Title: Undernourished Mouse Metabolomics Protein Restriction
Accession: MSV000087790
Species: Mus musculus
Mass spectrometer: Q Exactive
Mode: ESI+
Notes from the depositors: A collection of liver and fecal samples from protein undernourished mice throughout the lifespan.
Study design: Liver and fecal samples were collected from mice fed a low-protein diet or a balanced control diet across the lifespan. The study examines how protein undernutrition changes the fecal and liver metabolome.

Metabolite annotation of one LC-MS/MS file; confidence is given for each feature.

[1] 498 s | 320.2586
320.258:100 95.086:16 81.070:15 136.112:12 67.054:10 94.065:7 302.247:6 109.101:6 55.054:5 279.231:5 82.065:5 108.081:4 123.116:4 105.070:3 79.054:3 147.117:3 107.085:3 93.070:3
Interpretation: Ion formula C20H34NO2+; adduct and structure open. Confidence 0.98.
Fragment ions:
- 320.258 C20H34NO2+ precursor
- 302.247 C20H32NO+ (H2O lost)
- 279.231 C18H31O2+ (C2H3N lost)
- 147.117 C11H15+
- 136.112 C9H14N+
- 123.116 C9H15+
- 109.101 C8H13+
- 108.081 C7H10N+
- 107.085 C8H11+
- 105.070 C8H9+
- 95.086 C7H11+
- 94.065 C6H8N+
- 93.070 C7H9+
- 82.065 C5H8N+
- 81.070 C6H9+
- 79.054 C6H7+
- 67.054 C5H7+
- 55.054 C4H7+

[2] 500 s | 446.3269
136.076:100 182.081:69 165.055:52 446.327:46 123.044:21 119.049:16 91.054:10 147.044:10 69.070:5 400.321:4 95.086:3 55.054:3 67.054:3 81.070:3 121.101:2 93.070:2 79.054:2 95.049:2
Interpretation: Ion formula C27H44NO4+; adduct and structure open. Class: Carboxylic acids and derivatives. Confidence 1.00.
Fragment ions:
- 446.327 C27H44NO4+ precursor
- 182.081 C9H12NO3+
- 165.055 C9H9O3+
- 147.044 C9H7O2+
- 136.076 C8H10NO+
- 123.044 C7H7O2+
- 119.049 C8H7O+
- 91.054 C7H7+
- 69.070 C5H9+

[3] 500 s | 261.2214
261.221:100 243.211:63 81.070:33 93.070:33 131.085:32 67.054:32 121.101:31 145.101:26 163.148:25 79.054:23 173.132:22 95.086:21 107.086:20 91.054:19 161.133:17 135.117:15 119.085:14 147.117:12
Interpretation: Ion formula C18H29O+; adduct and structure open. Confidence 1.00.
Fragment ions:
- 261.221 C18H29O+ precursor
- 243.211 C18H27+ (H2O lost)
- 173.132 C13H17+ (C5H12O lost)
- 163.148 C12H19+ (C6H10O lost)
- 161.133 C12H17+
- 147.117 C11H15+
- 145.101 C11H13+
- 135.117 C10H15+
- 131.085 C10H11+
- 121.101 C9H13+
- 119.085 C9H11+
- 107.086 C8H11+
- 95.086 C7H11+
- 93.070 C7H9+
- 91.054 C7H7+
- 81.070 C6H9+
- 79.054 C6H7+
- 67.054 C5H7+
